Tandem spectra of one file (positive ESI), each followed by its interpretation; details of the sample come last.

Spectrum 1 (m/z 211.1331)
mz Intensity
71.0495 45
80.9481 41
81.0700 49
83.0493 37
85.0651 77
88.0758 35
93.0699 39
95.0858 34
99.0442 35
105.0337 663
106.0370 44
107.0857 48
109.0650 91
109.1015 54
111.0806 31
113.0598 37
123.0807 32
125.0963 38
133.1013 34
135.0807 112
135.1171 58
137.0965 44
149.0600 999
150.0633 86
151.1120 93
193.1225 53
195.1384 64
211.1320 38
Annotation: Ion formula C12H19O3+; adduct and structure open. Elutes at 199 s.
Peaks:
- 211.1320 C12H19O3+ (precursor)
- 193.1225 C12H17O2+ (H2O lost)
- 151.1120 C10H15O+ (C2H4O2 lost)
- 149.0600 C9H9O2+ (C3H10O lost)
- 137.0965 C9H13O+ (C3H6O2 lost)
- 135.1171 C10H15+ (C2H4O3 lost)
- 135.0807 C9H11O+ (C3H8O2 lost)
- 109.1015 C8H13+ (C4H6O3 lost)
- 109.0650 C7H9O+ (C5H10O2 lost)
- 107.0857 C8H11+ (C4H8O3 lost)
- 105.0337 C7H5O+ (C5H14O2 lost)
- 85.0651 C5H9O+ (C7H10O2 lost)
- 81.0700 C6H9+ (C6H10O3 lost)
- 71.0495 C4H7O+ (C8H12O2 lost)

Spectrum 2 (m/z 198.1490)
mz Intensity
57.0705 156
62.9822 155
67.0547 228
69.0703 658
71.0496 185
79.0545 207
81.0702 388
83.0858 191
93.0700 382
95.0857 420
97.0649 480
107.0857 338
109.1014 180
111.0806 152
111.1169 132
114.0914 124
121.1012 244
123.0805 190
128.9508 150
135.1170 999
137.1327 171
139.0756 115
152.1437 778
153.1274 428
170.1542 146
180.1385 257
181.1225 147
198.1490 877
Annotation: Ion formula C11H20NO2+; adduct and structure open. Elutes at 185 s.
Peaks:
- 198.1490 C11H20NO2+ (precursor)
- 181.1225 C11H17O2+ (NH3 lost)
- 180.1385 C11H18NO+ (H2O lost)
- 170.1542 C10H20NO+ (CO lost)
- 153.1274 C10H17O+ (CH3NO lost)
- 152.1437 C10H18N+ (CH2O2 lost)
- 139.0756 C8H11O2+ (C3H9N lost)
- 137.1327 C10H17+ (CH3NO2 lost)
- 135.1170 C10H15+ (CH5NO2 lost)
- 123.0805 C8H11O+ (C3H9NO lost)
- 121.1012 C9H13+ (C2H7NO2 lost)
- 114.0914 C6H12NO+ (C5H8O lost)
- 111.1169 C8H15+ (C3H5NO2 lost)
- 111.0806 C7H11O+ (C4H9NO lost)
- 109.1014 C8H13+ (C3H7NO2 lost)
- 107.0857 C8H11+ (C3H9NO2 lost)
- 97.0649 C6H9O+ (C5H11NO lost)
- 95.0857 C7H11+ (C4H9NO2 lost)
- 93.0700 C7H9+ (C4H11NO2 lost)
- 83.0858 C6H11+ (C5H9NO2 lost)
- 81.0702 C6H9+ (C5H11NO2 lost)
- 79.0545 C6H7+ (C5H13NO2 lost)
- 71.0496 C4H7O+ (C7H13NO lost)
- 69.0703 C5H9+ (C6H11NO2 lost)
- 67.0547 C5H7+ (C6H13NO2 lost)
- 57.0705 C4H9+ (C7H11NO2 lost)

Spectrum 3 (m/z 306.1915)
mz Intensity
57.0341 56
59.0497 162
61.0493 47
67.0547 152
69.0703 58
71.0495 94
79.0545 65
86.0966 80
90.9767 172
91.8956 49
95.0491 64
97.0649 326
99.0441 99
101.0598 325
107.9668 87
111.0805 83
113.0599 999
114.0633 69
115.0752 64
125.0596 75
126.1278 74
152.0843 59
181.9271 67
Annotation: Ion C14H28NO6+, likely [M+NH4]+ of C14H24O6; structure open. Elutes at 203 s.
Peaks:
- 125.0596 C7H9O2+ (C7H19NO4 lost)
- 115.0752 C6H11O2+ (C8H17NO4 lost)
- 113.0599 C6H9O2+ (C8H19NO4 lost)
- 111.0805 C7H11O+ (C7H17NO5 lost)
- 101.0598 C5H9O2+
- 99.0441 C5H7O2+
- 97.0649 C6H9O+
- 95.0491 C6H7O+
- 79.0545 C6H7+
- 71.0495 C4H7O+
- 69.0703 C5H9+
- 67.0547 C5H7+
- 59.0497 C3H7O+
- 57.0341 C3H5O+

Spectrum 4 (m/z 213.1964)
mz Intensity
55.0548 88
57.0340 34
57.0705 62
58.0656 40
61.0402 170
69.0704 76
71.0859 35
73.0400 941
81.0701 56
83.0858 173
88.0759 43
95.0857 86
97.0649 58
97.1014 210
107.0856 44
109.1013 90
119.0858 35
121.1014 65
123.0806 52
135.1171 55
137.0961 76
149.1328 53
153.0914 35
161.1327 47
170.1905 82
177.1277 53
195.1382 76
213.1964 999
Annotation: Ion C12H25N2O+, likely [M+H]+ of C12H24N2O; structure open. Elutes at 211 s.
Peaks:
- 213.1964 C12H25N2O+ (precursor)
- 170.1905 C11H24N+ (HNCO lost)
- 149.1328 C11H17+ (CH8N2O lost)
- 135.1171 C10H15+ (C2H10N2O lost)
- 121.1014 C9H13+ (C3H12N2O lost)
- 109.1013 C8H13+ (C4H12N2O lost)
- 107.0856 C8H11+ (C4H14N2O lost)
- 97.1014 C7H13+ (C5H12N2O lost)
- 97.0649 C6H9O+ (C6H16N2 lost)
- 95.0857 C7H11+ (C5H14N2O lost)
- 88.0759 C4H10NO+ (C8H15N lost)
- 83.0858 C6H11+ (C6H14N2O lost)
- 81.0701 C6H9+ (C6H16N2O lost)
- 73.0400 C2H5N2O+ (C10H20 lost)
- 69.0704 C5H9+ (C7H16N2O lost)
- 58.0656 C3H8N+ (C9H17NO lost)
- 57.0705 C4H9+ (C8H16N2O lost)
- 55.0548 C4H7+ (C8H18N2O lost)

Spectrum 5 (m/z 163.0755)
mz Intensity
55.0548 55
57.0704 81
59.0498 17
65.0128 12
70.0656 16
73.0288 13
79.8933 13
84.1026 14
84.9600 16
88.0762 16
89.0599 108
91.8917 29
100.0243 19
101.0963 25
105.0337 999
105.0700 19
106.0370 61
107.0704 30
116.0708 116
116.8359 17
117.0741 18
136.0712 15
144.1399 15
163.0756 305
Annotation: Ion formula C10H11O2+; adduct and structure open. Elutes at 182 s.
Candidates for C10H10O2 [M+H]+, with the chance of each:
- 0.48 Benzoylacetone, CC(=O)CC(=O)c1ccccc1
- 0.10 Allyl benzoate, C=CCOC(=O)c1ccccc1
- 0.42 not listed
Peaks:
- 163.0756 C10H11O2+ (precursor)
- 105.0337 C7H5O+ (C3H6O lost)
- 55.0548 C4H7+ (C6H4O2 lost)

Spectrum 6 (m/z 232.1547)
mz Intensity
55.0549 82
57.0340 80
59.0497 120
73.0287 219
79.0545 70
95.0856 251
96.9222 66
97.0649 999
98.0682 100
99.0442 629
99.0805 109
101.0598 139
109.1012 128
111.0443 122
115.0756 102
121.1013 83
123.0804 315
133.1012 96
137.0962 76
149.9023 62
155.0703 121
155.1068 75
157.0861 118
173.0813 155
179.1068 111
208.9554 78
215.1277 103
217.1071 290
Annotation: Ion formula C11H22NO4+; adduct and structure open. Elutes at 180 s.
Peaks:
- 215.1277 C11H19O4+ (NH3 lost)
- 179.1068 C11H15O2+ (2 H2O + NH3 lost)
- 173.0813 C8H13O4+ (C3H9N lost)
- 157.0861 C8H13O3+ (C3H9NO lost)
- 155.1068 C9H15O2+ (C2H7NO2 lost)
- 155.0703 C8H11O3+ (C3H11NO lost)
- 137.0962 C9H13O+ (C2H9NO3 lost)
- 133.1012 C10H13+ (CH9NO4 lost)
- 123.0804 C8H11O+ (C3H11NO3 lost)
- 121.1013 C9H13+ (C2H9NO4 lost)
- 115.0756 C6H11O2+ (C5H11NO2 lost)
- 111.0443 C6H7O2+ (C5H15NO2 lost)
- 109.1012 C8H13+ (C3H9NO4 lost)
- 101.0598 C5H9O2+ (C6H13NO2 lost)
- 99.0805 C6H11O+ (C5H11NO3 lost)
- 99.0442 C5H7O2+ (C6H15NO2 lost)
- 97.0649 C6H9O+ (C5H13NO3 lost)
- 95.0856 C7H11+ (C4H11NO4 lost)
- 79.0545 C6H7+ (C5H15NO4 lost)
- 73.0287 C3H5O2+ (C8H17NO2 lost)
- 59.0497 C3H7O+ (C8H15NO3 lost)
- 57.0340 C3H5O+ (C8H17NO3 lost)
- 55.0549 C4H7+ (C7H15NO4 lost)

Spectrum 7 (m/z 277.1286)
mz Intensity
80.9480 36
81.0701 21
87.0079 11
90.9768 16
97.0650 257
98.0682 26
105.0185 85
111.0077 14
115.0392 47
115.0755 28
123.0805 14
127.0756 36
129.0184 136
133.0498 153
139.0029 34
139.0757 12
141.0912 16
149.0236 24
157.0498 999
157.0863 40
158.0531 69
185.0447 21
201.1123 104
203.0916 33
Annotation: Best structure, with high confidence: Triethyl citrate, CCOC(=O)CC(O)(CC(=O)OCC)C(=O)OCC (C12H20O7, [M+H]+). Elutes at 211 s.
Candidates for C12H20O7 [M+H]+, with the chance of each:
- 0.90 Triethyl citrate, CCOC(=O)CC(O)(CC(=O)OCC)C(=O)OCC
- 0.10 not listed
Peaks:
- 201.1123 C10H17O4+ (C2H4O3 lost)
- 157.0863 C8H13O3+ (C4H8O4 lost)
- 157.0498 C7H9O4+ (C5H12O3 lost)
- 133.0498 C5H9O4+ (C7H12O3 lost)
- 129.0184 C5H5O4+ (C7H16O3 lost)
- 115.0392 C5H7O3+ (C7H14O4 lost)
- 105.0185 C3H5O4+ (C9H16O3 lost)
- 97.0650 C6H9O+ (C6H12O6 lost)

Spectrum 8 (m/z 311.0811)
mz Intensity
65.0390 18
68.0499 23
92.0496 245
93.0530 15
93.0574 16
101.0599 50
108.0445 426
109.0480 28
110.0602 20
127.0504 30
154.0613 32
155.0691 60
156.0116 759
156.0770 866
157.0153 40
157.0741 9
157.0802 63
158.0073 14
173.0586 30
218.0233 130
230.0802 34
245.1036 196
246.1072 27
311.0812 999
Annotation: Putatively Sulfadimethoxine (C12H14N4O4S, [M+H]+): COc1cc(NS(=O)(=O)c2ccc(N)cc2)nc(OC)n1 Alternative with the same formula: Sulfadoxine (COc1ncnc(NS(=O)(=O)c2ccc(N)cc2)c1OC). Elutes at 195 s.
Peaks:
- 311.0812 C12H15N4O4S+ (precursor)
- 245.1036 C12H13N4O2+ (H2O2S lost)
- 218.0233 C6H8N3O4S+ (C6H7N lost)
- 156.0770 C6H10N3O2+ (C6H5NO2S lost)
- 156.0116 C6H6NO2S+ (C6H9N3O2 lost)
- 154.0613 C6H8N3O2+ (C6H7NO2S lost)
- 127.0504 C5H7N2O2+ (C7H8N2O2S lost)
- 110.0602 C6H8NO+
- 108.0445 C6H6NO+
- 92.0496 C6H6N+
- 65.0390 C5H5+

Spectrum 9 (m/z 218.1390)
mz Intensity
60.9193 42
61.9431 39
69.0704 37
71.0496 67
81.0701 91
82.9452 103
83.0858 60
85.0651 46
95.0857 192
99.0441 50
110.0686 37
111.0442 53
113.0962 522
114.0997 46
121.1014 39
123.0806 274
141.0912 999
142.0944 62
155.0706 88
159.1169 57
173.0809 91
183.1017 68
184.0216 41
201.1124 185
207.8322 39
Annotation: Ion formula C10H20NO4+; adduct and structure open. Elutes at 189 s.
Peaks:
- 201.1124 C10H17O4+ (NH3 lost)
- 183.1017 C10H15O3+ (H2O + NH3 lost)
- 173.0809 C8H13O4+ (C2H7N lost)
- 155.0706 C8H11O3+ (C2H9NO lost)
- 141.0912 C8H13O2+ (C2H7NO2 lost)
- 123.0806 C8H11O+ (C2H9NO3 lost)
- 113.0962 C7H13O+ (C3H7NO3 lost)
- 111.0442 C6H7O2+ (C4H13NO2 lost)
- 99.0441 C5H7O2+ (C5H13NO2 lost)
- 95.0857 C7H11+ (C3H9NO4 lost)
- 85.0651 C5H9O+ (C5H11NO3 lost)
- 83.0858 C6H11+ (C4H9NO4 lost)
- 81.0701 C6H9+ (C4H11NO4 lost)
- 71.0496 C4H7O+ (C6H13NO3 lost)

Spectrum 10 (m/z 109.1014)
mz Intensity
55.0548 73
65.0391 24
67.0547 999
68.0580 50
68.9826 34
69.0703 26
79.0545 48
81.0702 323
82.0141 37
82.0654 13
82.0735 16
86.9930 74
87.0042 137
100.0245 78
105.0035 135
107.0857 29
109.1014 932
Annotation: Ion formula C8H13+; adduct and structure open. Elutes at 199 s.
Peaks:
- 109.1014 C8H13+ (precursor)
- 81.0702 C6H9+ (C2H4 lost)
- 79.0545 C6H7+ (C2H6 lost)
- 67.0547 C5H7+ (C3H6 lost)
- 55.0548 C4H7+ (C4H6 lost)

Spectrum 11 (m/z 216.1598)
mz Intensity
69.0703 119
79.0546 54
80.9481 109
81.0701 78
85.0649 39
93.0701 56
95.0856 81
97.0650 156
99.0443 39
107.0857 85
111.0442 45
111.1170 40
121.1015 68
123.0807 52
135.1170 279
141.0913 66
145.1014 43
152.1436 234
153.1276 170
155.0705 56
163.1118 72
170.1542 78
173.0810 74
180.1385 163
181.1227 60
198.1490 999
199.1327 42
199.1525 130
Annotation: Ion C11H22NO3+, likely [M+H]+ of C11H21NO3; structure open. Elutes at 185 s.
Candidates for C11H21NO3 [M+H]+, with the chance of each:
- 0.19 11-amino-11-oxoundecanoic acid, NC(=O)CCCCCCCCCC(=O)O (in silico)
- 0.03 11-amino-2-oxoundecanoic acid, NCCCCCCCCCC(=O)C(=O)O
- 0.78 not listed
Peaks:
- 199.1327 C11H19O3+ (NH3 lost)
- 198.1490 C11H20NO2+ (H2O lost)
- 181.1227 C11H17O2+ (H2O + NH3 lost)
- 180.1385 C11H18NO+ (2 H2O lost)
- 170.1542 C10H20NO+ (CH2O2 lost)
- 163.1118 C11H15O+ (2 H2O + NH3 lost)
- 153.1276 C10H17O+ (CH5NO2 lost)
- 152.1436 C10H18N+ (CH2O2 + H2O lost)
- 145.1014 C11H13+ (H9NO3 lost)
- 141.0913 C8H13O2+ (C3H9NO lost)
- 135.1170 C10H15+ (CH7NO3 lost)
- 123.0807 C8H11O+ (C3H11NO2 lost)
- 121.1015 C9H13+ (C2H9NO3 lost)
- 111.0442 C6H7O2+ (C5H15NO lost)
- 107.0857 C8H11+ (C3H11NO3 lost)
- 97.0650 C6H9O+ (C5H13NO2 lost)
- 95.0856 C7H11+ (C4H11NO3 lost)
- 93.0701 C7H9+ (C4H13NO3 lost)
- 81.0701 C6H9+ (C5H13NO3 lost)
- 79.0546 C6H7+ (C5H15NO3 lost)
- 69.0703 C5H9+ (C6H13NO3 lost)

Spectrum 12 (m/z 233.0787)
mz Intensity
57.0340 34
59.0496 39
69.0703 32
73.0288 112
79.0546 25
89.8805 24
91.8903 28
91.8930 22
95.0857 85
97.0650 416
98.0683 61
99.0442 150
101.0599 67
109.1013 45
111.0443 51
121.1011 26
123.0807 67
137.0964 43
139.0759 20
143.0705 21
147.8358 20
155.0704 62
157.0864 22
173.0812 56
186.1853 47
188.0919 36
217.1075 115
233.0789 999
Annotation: Ion C11H14NaO4+, likely [M+Na]+ of C11H14O4; structure open. Class: Benzene and substituted derivatives. This ion alone may not settle the call. Elutes at 184 s.
Peaks:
- 233.0789 C11H14NaO4+ (precursor)
- 173.0812 C8H13O4+ (C3HNa lost)
- 157.0864 C8H13O3+ (C3HNaO lost)
- 155.0704 C8H11O3+ (C3H3NaO lost)
- 143.0705 C7H11O3+ (C4H3NaO lost)
- 139.0759 C8H11O2+ (C3H3NaO2 lost)
- 137.0964 C9H13O+ (C2HNaO3 lost)
- 123.0807 C8H11O+ (C3H3NaO3 lost)
- 121.1011 C9H13+ (C2HNaO4 lost)
- 111.0443 C6H7O2+ (C5H7NaO2 lost)
- 109.1013 C8H13+ (C3HNaO4 lost)
- 101.0599 C5H9O2+ (C6H5NaO2 lost)
- 99.0442 C5H7O2+ (C6H7NaO2 lost)
- 97.0650 C6H9O+ (C5H5NaO3 lost)
- 95.0857 C7H11+ (C4H3NaO4 lost)
- 79.0546 C6H7+ (C5H7NaO4 lost)
- 73.0288 C3H5O2+ (C8H9NaO2 lost)
- 69.0703 C5H9+ (C6H5NaO4 lost)
- 59.0496 C3H7O+ (C8H7NaO3 lost)
- 57.0340 C3H5O+ (C8H9NaO3 lost)

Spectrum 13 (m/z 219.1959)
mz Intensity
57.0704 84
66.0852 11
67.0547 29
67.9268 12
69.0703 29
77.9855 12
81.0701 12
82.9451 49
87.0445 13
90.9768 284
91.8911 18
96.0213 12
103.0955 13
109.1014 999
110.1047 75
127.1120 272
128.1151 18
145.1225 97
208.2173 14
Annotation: Ion C12H27O3+, likely [M+H]+ of C12H26O3; structure open. Elutes at 201 s.
Peaks:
- 145.1225 C8H17O2+ (C4H10O lost)
- 109.1014 C8H13+ (C4H14O3 lost)
- 57.0704 C4H9+ (C8H18O3 lost)

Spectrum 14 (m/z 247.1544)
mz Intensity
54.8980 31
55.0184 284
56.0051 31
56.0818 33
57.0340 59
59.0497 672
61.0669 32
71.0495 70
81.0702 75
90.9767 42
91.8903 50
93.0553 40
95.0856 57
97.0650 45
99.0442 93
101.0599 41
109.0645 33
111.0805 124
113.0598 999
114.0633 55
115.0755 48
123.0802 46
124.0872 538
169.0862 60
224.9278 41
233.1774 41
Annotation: Ion C12H23O5+, likely [M+H]+ of C12H22O5; structure open. Elutes at 192 s.
Peaks:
- 169.0862 C9H13O3+ (C3H10O2 lost)
- 123.0802 C8H11O+ (C4H12O4 lost)
- 115.0755 C6H11O2+ (C6H12O3 lost)
- 113.0598 C6H9O2+ (C6H14O3 lost)
- 111.0805 C7H11O+ (C5H12O4 lost)
- 101.0599 C5H9O2+ (C7H14O3 lost)
- 99.0442 C5H7O2+ (C7H16O3 lost)
- 97.0650 C6H9O+ (C6H14O4 lost)
- 95.0856 C7H11+ (C5H12O5 lost)
- 81.0702 C6H9+ (C6H14O5 lost)
- 71.0495 C4H7O+ (C8H16O4 lost)
- 59.0497 C3H7O+ (C9H16O4 lost)
- 57.0340 C3H5O+ (C9H18O4 lost)
- 55.0184 C3H3O+ (C9H20O4 lost)

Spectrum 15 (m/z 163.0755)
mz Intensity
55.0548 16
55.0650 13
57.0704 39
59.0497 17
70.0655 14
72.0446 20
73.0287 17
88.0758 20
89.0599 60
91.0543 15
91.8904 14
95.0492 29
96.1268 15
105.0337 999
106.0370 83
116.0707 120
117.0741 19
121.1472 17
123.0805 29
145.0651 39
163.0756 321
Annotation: Ion formula C10H11O2+; adduct and structure open. Elutes at 214 s.
Peaks:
- 163.0756 C10H11O2+ (precursor)
- 105.0337 C7H5O+ (C3H6O lost)

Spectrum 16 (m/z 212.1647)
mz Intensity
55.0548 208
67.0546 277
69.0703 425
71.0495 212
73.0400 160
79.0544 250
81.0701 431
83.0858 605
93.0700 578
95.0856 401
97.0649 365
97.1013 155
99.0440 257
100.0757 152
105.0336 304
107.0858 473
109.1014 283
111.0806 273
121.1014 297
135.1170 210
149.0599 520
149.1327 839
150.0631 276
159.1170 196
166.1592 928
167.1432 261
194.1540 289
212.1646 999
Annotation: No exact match. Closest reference: Dodecanedioic acid, O=C(O)CCCCCCCCCCC(=O)O ([M+H-H2O]+ 213.1485), shifted by -0.9840 (+HN -O). That gives C12H22NO2+. The scaffold is a hypothesis. Elutes at 202 s.
Peaks:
- 212.1646 C12H22NO2+ (precursor)
- 167.1432 C11H19O+ (CH3NO lost)
- 166.1592 C11H20N+ (CH2O2 lost)
- 159.1170 C12H15+ (2 H2O + NH3 lost)
- 149.1327 C11H17+ (CH5NO2 lost)
- 135.1170 C10H15+ (C2H7NO2 lost)
- 121.1014 C9H13+ (C3H9NO2 lost)
- 111.0806 C7H11O+ (C5H11NO lost)
- 109.1014 C8H13+ (C4H9NO2 lost)
- 107.0858 C8H11+ (C4H11NO2 lost)
- 97.1013 C7H13+ (C5H9NO2 lost)
- 97.0649 C6H9O+ (C6H13NO lost)
- 95.0856 C7H11+ (C5H11NO2 lost)
- 93.0700 C7H9+ (C5H13NO2 lost)
- 83.0858 C6H11+ (C6H11NO2 lost)
- 81.0701 C6H9+ (C6H13NO2 lost)
- 79.0544 C6H7+ (C6H15NO2 lost)
- 71.0495 C4H7O+ (C8H15NO lost)
- 69.0703 C5H9+ (C7H13NO2 lost)
- 67.0546 C5H7+ (C7H15NO2 lost)
- 55.0548 C4H7+ (C8H15NO2 lost)

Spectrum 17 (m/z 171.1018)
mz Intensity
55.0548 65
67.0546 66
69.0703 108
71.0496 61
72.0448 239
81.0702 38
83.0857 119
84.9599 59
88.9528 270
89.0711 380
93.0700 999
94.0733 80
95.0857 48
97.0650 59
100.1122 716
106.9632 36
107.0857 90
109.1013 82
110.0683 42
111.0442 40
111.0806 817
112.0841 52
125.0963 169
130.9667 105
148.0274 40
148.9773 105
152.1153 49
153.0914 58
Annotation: Ion formula C9H15O3+; adduct and structure open. Elutes at 178 s.
Peaks:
- 153.0914 C9H13O2+ (H2O lost)
- 125.0963 C8H13O+ (CH2O2 lost)
- 111.0806 C7H11O+ (C2H4O2 lost)
- 109.1013 C8H13+ (CH2O3 lost)
- 107.0857 C8H11+ (CH2O2 + H2O lost)
- 97.0650 C6H9O+ (C3H6O2 lost)
- 95.0857 C7H11+ (C2H4O3 lost)
- 93.0700 C7H9+ (C2H6O3 lost)
- 83.0857 C6H11+ (C3H4O3 lost)
- 71.0496 C4H7O+ (C5H8O2 lost)
- 69.0703 C5H9+ (C4H6O3 lost)
- 67.0546 C5H7+ (C4H8O3 lost)
- 55.0548 C4H7+ (C5H8O3 lost)

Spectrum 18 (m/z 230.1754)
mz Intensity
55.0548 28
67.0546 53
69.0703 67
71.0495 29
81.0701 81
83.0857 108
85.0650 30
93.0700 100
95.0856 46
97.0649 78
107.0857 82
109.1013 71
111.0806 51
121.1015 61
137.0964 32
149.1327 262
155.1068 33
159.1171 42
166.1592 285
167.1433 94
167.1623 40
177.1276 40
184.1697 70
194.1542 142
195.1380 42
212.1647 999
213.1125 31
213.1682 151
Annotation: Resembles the [M+H]+ spectrum of Dodecanedioic acid (O=C(O)CCCCCCCCCCC(=O)O, m/z 231.1591); the precursor differs by +HN -O. Ion C12H24NO3+, neutral C12H23NO3. Treat the relationship as a lead only. Elutes at 202 s.
Peaks:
- 212.1647 C12H22NO2+ (H2O lost)
- 195.1380 C12H19O2+ (H2O + NH3 lost)
- 194.1542 C12H20NO+ (2 H2O lost)
- 184.1697 C11H22NO+ (CH2O2 lost)
- 177.1276 C12H17O+ (2 H2O + NH3 lost)
- 167.1433 C11H19O+ (CH5NO2 lost)
- 166.1592 C11H20N+ (CH2O2 + H2O lost)
- 159.1171 C12H15+ (H9NO3 lost)
- 149.1327 C11H17+ (CH7NO3 lost)
- 121.1015 C9H13+ (C3H11NO3 lost)
- 111.0806 C7H11O+ (C5H13NO2 lost)
- 109.1013 C8H13+ (C4H11NO3 lost)
- 107.0857 C8H11+ (C4H13NO3 lost)
- 97.0649 C6H9O+ (C6H15NO2 lost)
- 95.0856 C7H11+ (C5H13NO3 lost)
- 93.0700 C7H9+ (C5H15NO3 lost)
- 85.0650 C5H9O+ (C7H15NO2 lost)
- 83.0857 C6H11+ (C6H13NO3 lost)
- 81.0701 C6H9+ (C6H15NO3 lost)
- 71.0495 C4H7O+ (C8H17NO2 lost)
- 69.0703 C5H9+ (C7H15NO3 lost)
- 67.0546 C5H7+ (C7H17NO3 lost)
- 55.0548 C4H7+ (C8H17NO3 lost)

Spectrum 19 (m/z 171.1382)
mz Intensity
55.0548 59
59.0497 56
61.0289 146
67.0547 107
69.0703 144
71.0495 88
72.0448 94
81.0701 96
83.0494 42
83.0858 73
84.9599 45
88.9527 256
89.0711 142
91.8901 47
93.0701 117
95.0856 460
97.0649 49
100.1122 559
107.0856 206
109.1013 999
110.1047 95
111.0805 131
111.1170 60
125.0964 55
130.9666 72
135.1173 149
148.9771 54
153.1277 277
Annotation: Ion C10H19O2+, likely [M+H]+ of C10H18O2; structure open. Elutes at 195 s.
Peaks:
- 153.1277 C10H17O+ (H2O lost)
- 135.1173 C10H15+ (2 H2O lost)
- 125.0964 C8H13O+ (C2H6O lost)
- 111.1170 C8H15+ (C2H4O2 lost)
- 111.0805 C7H11O+ (C3H8O lost)
- 109.1013 C8H13+ (C2H6O2 lost)
- 107.0856 C8H11+ (C2H8O2 lost)
- 97.0649 C6H9O+ (C4H10O lost)
- 95.0856 C7H11+ (C3H8O2 lost)
- 93.0701 C7H9+ (C3H10O2 lost)
- 83.0858 C6H11+ (C4H8O2 lost)
- 83.0494 C5H7O+ (C5H12O lost)
- 81.0701 C6H9+ (C4H10O2 lost)
- 71.0495 C4H7O+ (C6H12O lost)
- 69.0703 C5H9+ (C5H10O2 lost)
- 67.0547 C5H7+ (C5H12O2 lost)
- 61.0289 C2H5O2+ (C8H14 lost)
- 59.0497 C3H7O+ (C7H12O lost)
- 55.0548 C4H7+ (C6H12O2 lost)

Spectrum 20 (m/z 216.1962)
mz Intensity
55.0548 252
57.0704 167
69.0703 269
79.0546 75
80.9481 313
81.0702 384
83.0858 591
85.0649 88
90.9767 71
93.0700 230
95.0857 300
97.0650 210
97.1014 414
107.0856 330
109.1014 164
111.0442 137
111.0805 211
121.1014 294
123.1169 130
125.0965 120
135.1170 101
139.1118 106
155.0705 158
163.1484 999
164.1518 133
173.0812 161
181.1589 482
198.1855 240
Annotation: Ion formula C12H26NO2+; adduct and structure open. Elutes at 205 s.
Peaks:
- 198.1855 C12H24NO+ (H2O lost)
- 181.1589 C12H21O+ (H2O + NH3 lost)
- 163.1484 C12H19+ (2 H2O + NH3 lost)
- 139.1118 C9H15O+ (C3H11NO lost)
- 135.1170 C10H15+ (C2H11NO2 lost)
- 123.1169 C9H15+ (C3H11NO2 lost)
- 121.1014 C9H13+ (C3H13NO2 lost)
- 111.0805 C7H11O+ (C5H15NO lost)
- 109.1014 C8H13+ (C4H13NO2 lost)
- 107.0856 C8H11+ (C4H15NO2 lost)
- 97.1014 C7H13+ (C5H13NO2 lost)
- 97.0650 C6H9O+ (C6H17NO lost)
- 95.0857 C7H11+ (C5H15NO2 lost)
- 93.0700 C7H9+ (C5H17NO2 lost)
- 85.0649 C5H9O+ (C7H17NO lost)
- 83.0858 C6H11+ (C6H15NO2 lost)
- 81.0702 C6H9+ (C6H17NO2 lost)
- 79.0546 C6H7+ (C6H19NO2 lost)
- 69.0703 C5H9+ (C7H17NO2 lost)
- 57.0704 C4H9+ (C8H17NO2 lost)
- 55.0548 C4H7+ (C8H19NO2 lost)

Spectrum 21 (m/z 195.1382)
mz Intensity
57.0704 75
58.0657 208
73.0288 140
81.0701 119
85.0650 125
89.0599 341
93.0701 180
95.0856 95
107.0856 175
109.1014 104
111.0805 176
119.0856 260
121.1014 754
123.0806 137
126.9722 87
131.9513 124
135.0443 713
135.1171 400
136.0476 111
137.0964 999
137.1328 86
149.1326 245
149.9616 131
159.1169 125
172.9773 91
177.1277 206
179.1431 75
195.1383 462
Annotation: Ion formula C12H19O2+; adduct and structure open. Elutes at 207 s.
Peaks:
- 195.1383 C12H19O2+ (precursor)
- 177.1277 C12H17O+ (H2O lost)
- 159.1169 C12H15+ (2 H2O lost)
- 149.1326 C11H17+ (CH2O2 lost)
- 137.1328 C10H17+ (C2H2O2 lost)
- 137.0964 C9H13O+ (C3H6O lost)
- 135.1171 C10H15+ (C2H4O2 lost)
- 123.0806 C8H11O+ (C4H8O lost)
- 121.1014 C9H13+ (C3H6O2 lost)
- 119.0856 C9H11+ (C3H8O2 lost)
- 111.0805 C7H11O+ (C5H8O lost)
- 109.1014 C8H13+ (C4H6O2 lost)
- 107.0856 C8H11+ (C4H8O2 lost)
- 95.0856 C7H11+ (C5H8O2 lost)
- 93.0701 C7H9+ (C5H10O2 lost)
- 85.0650 C5H9O+ (C7H10O lost)
- 81.0701 C6H9+ (C6H10O2 lost)
- 73.0288 C3H5O2+ (C9H14 lost)
- 57.0704 C4H9+ (C8H10O2 lost)

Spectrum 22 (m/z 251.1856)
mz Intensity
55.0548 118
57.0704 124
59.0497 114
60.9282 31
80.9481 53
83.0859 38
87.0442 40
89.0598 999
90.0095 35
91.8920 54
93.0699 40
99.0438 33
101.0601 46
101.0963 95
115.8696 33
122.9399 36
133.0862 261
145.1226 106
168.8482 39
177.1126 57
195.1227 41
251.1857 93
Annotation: Level 3: C12H26O5 | [M+H]+ | Tetraethyleneglycol monobutyl ether or isomer | CCCCOCCOCCOCCOCCO. Elutes at 180 s.
Peaks:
- 251.1857 C12H27O5+ (precursor)
- 195.1227 C8H19O5+ (C4H8 lost)
- 177.1126 C8H17O4+ (C4H10O lost)
- 145.1226 C8H17O2+ (C4H10O3 lost)
- 133.0862 C6H13O3+ (C6H14O2 lost)
- 101.0963 C6H13O+ (C6H14O4 lost)
- 89.0598 C4H9O2+ (C8H18O3 lost)
- 87.0442 C4H7O2+ (C8H20O3 lost)
- 83.0859 C6H11+ (C6H16O5 lost)
- 59.0497 C3H7O+ (C9H20O4 lost)
- 57.0704 C4H9+ (C8H18O5 lost)
- 55.0548 C4H7+ (C8H20O5 lost)

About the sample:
Instrument: Q Exactive
Study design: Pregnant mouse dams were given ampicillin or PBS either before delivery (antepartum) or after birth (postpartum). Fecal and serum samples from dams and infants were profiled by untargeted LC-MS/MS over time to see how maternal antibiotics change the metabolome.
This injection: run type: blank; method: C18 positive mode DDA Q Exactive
Dataset: Maternal Infant Mouse Antibiotics
Repository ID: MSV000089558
